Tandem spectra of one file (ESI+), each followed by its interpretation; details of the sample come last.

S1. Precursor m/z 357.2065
[91.0543,5] C7H7+
[93.0700,5] C7H9+
[95.0492,4]
[95.0857,3]
[105.0701,4] C8H9+
[107.0855,3]
[121.0649,4]
[121.1013,15] C9H13+
[131.0858,5] C10H11+
[149.0963,77] C10H13O+
[173.0961,7] C12H13O+
[175.0756,31] C11H11O2+
[215.1435,100] C15H19O+
[255.1742,3]
[297.1845,33] C20H25O2+
[357.2028,13] C22H29O4+ precursor
Call: Ion formula C22H29O4+; adduct and structure open. Likely class: Prenol lipids. tR 10.7 min.

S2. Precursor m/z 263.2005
[79.0545,22] C6H7+
[81.0701,21] C6H9+
[91.0542,11] C7H7+
[93.0701,47] C7H9+
[95.0857,19] C7H11+
[105.0698,14] C8H9+
[107.0858,39] C8H11+
[119.0855,13] C9H11+
[121.1013,86] C9H13+
[131.0855,11] C10H11+
[133.1013,31] C10H13+
[135.1170,94] C10H15+
[145.1014,9] C11H13+
[147.1171,33] C11H15+
[149.0964,19] C10H13O+
[149.1328,13] C11H17+
[157.1019,9]
[171.1172,8]
[189.1642,22] C14H21+
[213.1641,40] C16H21+
[231.1747,35] C16H23O+
[263.2009,100] C17H27O2+ precursor
Call: Ion formula C17H27O2+; adduct and structure open. tR 11.0 min.

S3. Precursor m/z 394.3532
[89.0599,94]
[107.0704,9] C4H11O3+
[133.0861,50]
[151.0966,9] C6H15O4+
[177.1125,9]
[195.1230,100] C8H19O5+
Call: Ion C21H48NO5+, likely [M+NH4]+ of C21H44O5; structure open. Likely class: Organooxygen compounds. tR 11.1 min.
Structure candidates for C21H44O5 [M+NH4]+, most likely first: 2-[2-[2-(2-tridecoxyethoxy)ethoxy]ethoxy]ethanol, CCCCCCCCCCCCCOCCOCCOCCOCCO 0.13; 2-[2-[2-(2-tridecan-7-yloxyethoxy)ethoxy]ethoxy]ethanol, CCCCCCC(CCCCCC)OCCOCCOCCOCCO 0.06; CCCCCCCCCCCC(C)OCCOCCOCCOCCO (in silico) 0.04; something else 0.77

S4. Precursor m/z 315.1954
[81.0702,16] C6H9+
[83.0857,57] C6H11+
[95.0857,16] C7H11+
[107.0856,31] C8H11+
[117.0699,25] C9H9+
[119.0856,25] C9H11+
[131.0857,29] C10H11+
[133.1013,23] C10H13+
[143.0855,22] C11H11+
[145.1013,56] C11H13+
[159.1175,21] C12H15+
[161.0965,31] C11H13O+
[171.1172,19] C13H15+
[173.1328,16] C13H17+
[185.1326,18] C14H17+
[189.0913,18] C12H13O2+
[211.1494,18]
[213.1277,18] C15H17O+
[255.1749,17] C18H23O+
[273.1843,21] C18H25O2+
[297.1839,25]
[315.1950,100] C20H27O3+ precursor
Call: Ion formula C20H27O3+; adduct and structure open. tR 10.8 min.

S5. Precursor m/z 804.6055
[85.1015,16] C6H13+
[87.0441,15] C4H7O2+
[89.0599,100] C4H9O2+
[97.1014,7] C7H13+
[117.0912,4]
[133.0861,43] C6H13O3+
[177.1123,13] C8H17O4+
[184.0735,18] C9H12O4+•
[447.3467,3]
Call: Ion C40H86NO14+, likely [M+NH4]+ of C40H82O14; structure open. Likely class: Organooxygen compounds. tR 11.2 min.
Structure candidates for C40H82O14 [M+NH4]+, most likely first: CCCCCCCCCCCCCCOCCOCCOCCOCCOCCOCCOCCOCCOCCOCCOCCOCCOCCO 0.49; something else 0.51

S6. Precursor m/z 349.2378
[107.0857,4]
[109.0649,3]
[135.1170,11] C10H15+
[149.0963,4]
[153.1276,6] C10H17O+
[163.0756,21] C10H11O2+
[165.0913,4] C10H13O2+
[175.1120,5] C12H15O+
[231.1593,9] C12H23O4+
[261.1850,100] C17H25O2+
[289.2162,3]
[317.2112,22] C20H29O3+
[349.2378,6] C21H33O4+ precursor
Call: Ion formula C21H33O4+; adduct and structure open. tR 11.0 min.

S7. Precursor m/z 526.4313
[89.0598,100]
[107.0705,3]
[133.0861,79]
[177.1124,20]
[221.1388,3]
[239.1496,4] C10H23O6+
[283.1748,5] C12H27O7+
[327.2015,45] C14H31O8+
Call: Ion C27H60NO8+, likely [M+NH4]+ of C27H56O8; structure open. tR 11.0 min.
Structure candidates for C27H56O8 [M+NH4]+, most likely first: CCCCCCCCCCCCCOCCOCCOCCOCCOCCOCCOCCO 0.19; CCCCCCCCCCCC(C)OCCOCCOCCOCCOCCOCCOCCO (in silico) 0.10; something else 0.71

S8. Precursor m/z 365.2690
[81.0702,6] C6H9+
[93.0700,8] C7H9+
[95.0856,3]
[105.0700,3]
[107.0856,6] C8H11+
[109.0649,3]
[109.1013,3]
[121.1013,16] C9H13+
[123.1169,3]
[133.1014,3]
[135.1170,4]
[147.1171,6] C11H15+
[149.0964,43] C10H13O+
[151.1119,6] C10H15O+
[153.1276,8] C10H17O+
[163.1120,16] C11H15O+
[165.0913,4] C10H13O2+
[177.1276,4]
[181.1226,11] C11H17O2+
[301.2159,5] C20H29O2+
[333.2426,100] C21H33O3+
Call: Ion formula C22H37O4+; adduct and structure open. tR 11.1 min.

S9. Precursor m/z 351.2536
[79.0544,5] C6H7+
[81.0703,7] C6H9+
[83.0857,4]
[93.0700,10] C7H9+
[95.0858,6] C7H11+
[97.0649,8] C6H9O+
[107.0856,10] C8H11+
[121.1014,6] C9H13+
[135.1170,37] C10H15+
[139.1119,4]
[145.1012,5] C11H13+
[151.1120,16] C10H15O+
[153.1276,21] C10H17O+
[163.1122,10] C11H15O+
[165.0913,74] C10H13O2+
[177.1274,17] C12H17O+
[181.1223,4] C11H17O2+
[231.1594,39] C12H23O4+
[263.2006,100] C17H27O2+
[291.2312,11] C19H31O2+
[319.2269,70] C20H31O3+
[351.2539,13] C21H35O4+ precursor
Call: Ion C21H35O4+, likely [M+H]+ of C21H34O4; structure open. tR 11.2 min.

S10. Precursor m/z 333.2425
[81.0700,5] C6H9+
[85.1014,10] C6H13+
[89.0599,42]
[93.0701,5] C7H9+
[105.0702,3]
[107.0855,5] C8H11+
[119.0855,5] C9H11+
[121.1011,5] C9H13+
[133.0860,7]
[149.0964,83] C10H13O+
[151.0969,12]
[151.1110,4] C10H15O+
[163.1120,26] C11H15O+
[177.1279,5] C12H17O+
[301.2152,4]
[333.2427,100] C21H33O3+ precursor
Call: Ion formula C21H33O3+; adduct and structure open. tR 11.1 min.

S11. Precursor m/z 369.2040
[81.0701,1] C6H9+
[93.0701,1] C7H9+
[95.0856,1] C7H11+
[105.0699,1] C8H9+
[107.0857,1] C8H11+
[109.1013,1] C8H13+
[119.0858,1] C9H11+
[121.1013,1] C9H13+
[131.0855,1] C10H11+
[133.1011,1] C10H13+
[145.1011,1] C11H13+
[147.1170,1] C11H15+
[149.0966,1] C10H13O+
[159.1171,1] C12H15+
[240.1127,1]
[324.3273,2]
[337.1779,2] C20H26NaO3+
[339.1933,3] C20H28NaO3+
[341.1731,13] C19H26NaO4+
[369.2043,100] C21H30NaO4+ precursor
Call: Ion C21H30NaO4+, likely [M+Na]+ of C21H30O4; structure open. tR 10.8 min.

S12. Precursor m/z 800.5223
[86.0966,20] C5H12N+
[125.0001,7]
[146.9820,12] C2H5NaO4P+
[184.0737,100]
[617.4559,12]
[741.4475,4] C41H67NaO8P+
[800.5281,4] C44H76NNaO8P+ precursor
Call: Ion formula C44H76NNaO8P+; adduct and structure open. Likely class: Glycerophospholipids. tR 10.9 min.

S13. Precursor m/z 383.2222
[93.0699,4] C7H9+
[95.0492,8] C6H7O+
[121.0649,4] C8H9O+
[121.1013,9] C9H13+
[145.1016,4] C11H13+
[149.0600,100] C9H9O2+
[149.0962,19] C10H13O+
[159.0804,3]
[173.0969,4] C12H13O+
[221.1543,3]
[222.1581,6]
[383.2214,14] C24H31O4+ precursor
Call: Ion formula C24H31O4+; adduct and structure open. tR 10.9 min.

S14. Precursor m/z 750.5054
[81.0700,4]
[86.0966,26] C5H12N+
[95.0857,4]
[124.9999,6]
[146.9819,31] C2H5NaO4P+
[184.0735,100]
[545.4561,3]
[567.4391,21]
[691.4318,10] C37H65NaO8P+
[750.5065,11] C40H74NNaO8P+ precursor
Call: Ion formula C40H74NNaO8P+; adduct and structure open. Likely class: Glycerophospholipids. tR 11.0 min.

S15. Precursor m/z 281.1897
[81.0702,13] C6H9+
[91.0545,9] C7H7+
[95.0855,12] C7H11+
[105.0703,10] C8H9+
[107.0858,10] C8H11+
[109.1015,11] C8H13+
[119.0857,17] C9H11+
[121.1012,14] C9H13+
[131.0854,20] C10H11+
[133.1010,15] C10H13+
[143.0852,11] C11H11+
[156.0939,8]
[157.1012,10] C12H13+
[159.0807,100] C11H11O+
[161.0964,9] C11H13O+
[171.1169,24] C13H15+
[197.1325,8] C15H17+
[207.1169,8] C16H15+
[221.1334,8] C17H17+
[225.1280,8] C16H17O+
[263.1798,11] C20H23+
[281.1903,63] C20H25O+ precursor
Call: Ion formula C20H25O+; adduct and structure open. tR 10.8 min.

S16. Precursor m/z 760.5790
[85.1015,22] C6H13+
[87.0438,5] C4H7O2+
[89.0598,100] C4H9O2+
[117.0912,9] C6H13O2+
[133.0858,61] C6H13O3+
[164.8811,5]
[177.1119,7] C8H17O4+
[184.0735,19] C9H12O4+•
[263.0949,5]
[270.0108,6]
[371.6657,5]
[576.3284,7]
Call: Ion C38H82NO13+, likely [M+NH4]+ of C38H78O13; structure open. Likely class: Organooxygen compounds. tR 11.3 min.
Structure candidates for C38H78O13 [M+NH4]+, most likely first: CCCCCCCCCCCCCCOCCOCCOCCOCCOCCOCCOCCOCCOCCOCCOCCOCCO 0.30; something else 0.70

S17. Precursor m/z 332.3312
[91.0543,38] C7H7+
[191.1433,3]
[240.2687,25] C16H34N+
[332.3312,100] C23H42N+ precursor
Call: Ion formula C23H42N+; adduct and structure open. Likely class: Benzene and substituted derivatives. tR 10.6 min.

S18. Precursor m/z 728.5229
[86.0966,11] C5H12N+
[89.0421,7]
[125.0000,11] C2H6O4P+
[184.0736,100] C5H15NO4P+
[187.0190,6]
Call: PC 32:3, C40H74NO8P, [M+H]+; phosphatidylcholine by its class-specific fragments. Only the total of carbons and double bonds is known. tR 10.8 min.

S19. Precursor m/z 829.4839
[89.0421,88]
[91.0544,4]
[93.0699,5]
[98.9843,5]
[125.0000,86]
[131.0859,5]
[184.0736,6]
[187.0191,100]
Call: Unknown. tR 11.0 min.

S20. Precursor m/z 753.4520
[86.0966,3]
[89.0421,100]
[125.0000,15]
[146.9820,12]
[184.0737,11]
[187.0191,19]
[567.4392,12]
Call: No annotation. tR 10.8 min.

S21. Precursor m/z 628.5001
[83.0858,4] C6H11+
[85.1013,17] C6H13+
[87.0441,5] C4H7O2+
[89.0598,100] C4H9O2+
[97.1014,5] C7H13+
[111.1166,4] C8H15+
[117.0910,8] C6H13O2+
[133.0860,57] C6H13O3+
[177.1122,21] C8H17O4+
[221.1387,3] C10H21O5+
[285.2781,7] C18H37O2+
[415.2543,5] C18H39O10+
[447.3483,5]
[611.4760,6]
[628.4967,3] C32H70NO10+ precursor
Call: Level 3: related to the [M+NH4]+ ion of Polidocanol, CCCCCCCCCCCCOCCOCCOCCOCCOCCOCCOCCOCCOCCO, with +C2H4 (+28.0313 Da). So [M+NH4]+ of C32H66O10. Suggests C2H4 more (chain two carbons longer, or two methyls). The link is tentative. tR 11.3 min.

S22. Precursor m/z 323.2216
[79.0545,11] C6H7+
[81.0702,6] C6H9+
[83.0858,7] C6H11+
[93.0700,10] C7H9+
[97.1013,27] C7H13+
[107.0857,27] C8H11+
[109.1013,14] C8H13+
[125.0962,44] C8H13O+
[135.0805,21] C9H11O+
[139.1119,8] C9H15O+
[151.1124,6] C10H15O+
[153.0912,17] C9H13O2+
[157.1224,5] C9H17O2+
[165.0913,100] C10H13O2+
[171.1020,14] C9H15O3+
[177.1274,10] C12H17O+
[203.1279,49] C10H19O4+
[235.1693,14] C15H23O2+
[245.1904,4] C17H25O+
[263.2008,9] C17H27O2+
[291.1955,86] C18H27O3+
[323.2210,25] C19H31O4+ precursor
Call: Ion formula C19H31O4+; adduct and structure open. tR 10.9 min.

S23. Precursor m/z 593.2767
[81.0330,1]
[100.0375,1]
[111.0537,1]
[286.7947,1]
[309.3281,2]
[310.3102,6]
[432.2331,2] C31H30NO+
[433.2613,1]
[447.2175,2]
[473.2330,2]
[490.5388,2]
[491.2455,14] C31H31N4O2+
[519.2394,30] C32H31N4O3+
[593.2764,100] C35H37N4O5+ precursor
Call: Ion C35H37N4O5+, likely [M+H]+ of C35H36N4O5; structure open. Likely class: Tetrapyrroles and derivatives. tR 11.1 min.
Structure candidates for C35H36N4O5 [M+H]+, most likely first: C=CC1=C(C)c2cc3[nH]c(cc4nc(cc5[nH]c(cc1n2)c(C)c5C=C)C(C)=C4C(O)CC(=O)OC)c(CCC(=O)O)c3C 0.30; C=CC1=C(C)c2cc3[nH]c(cc4nc(cc5[nH]c(cc1n2)c(C)c5C=C)C(C)(O)C41CCC(=O)O1)c(CCC(=O)OC)c3C 0.26; something else 0.44

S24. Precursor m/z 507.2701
[81.0702,5] C6H9+
[83.0860,4] C6H11+
[85.1015,4] C6H13+
[95.0856,7] C7H11+
[109.1011,3]
[123.0802,3]
[149.0962,4] C10H13O+
[176.9926,42] C3H7NaO5P+
[195.0032,91] C3H9NaO6P+
[269.0400,8] C6H15NaO8P+
[313.2734,53] C19H37O3+
[353.2664,5] C19H38NaO4+
[415.2225,18] C19H37NaO6P+
[433.2331,4] C19H39NaO7P+
[471.3076,3]
[489.2604,12] C22H43NaO8P+
[507.2681,100] C22H45NaO9P+ precursor
Call: Lipid LPG 16:0 (C22H45O9P, [M+Na]+); chains and positions are not fixed. tR 10.9 min.

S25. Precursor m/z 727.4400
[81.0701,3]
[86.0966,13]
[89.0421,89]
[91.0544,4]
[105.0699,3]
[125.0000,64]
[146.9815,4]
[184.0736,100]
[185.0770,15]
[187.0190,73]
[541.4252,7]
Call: Not annotated. tR 10.8 min.

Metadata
Sample origin: Pseudo-nitzschia galaxiae
Mass spectrometer: Q-Exactive
Sample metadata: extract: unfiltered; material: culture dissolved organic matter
Title: Pseudonitzschia Metabolomes
Accession: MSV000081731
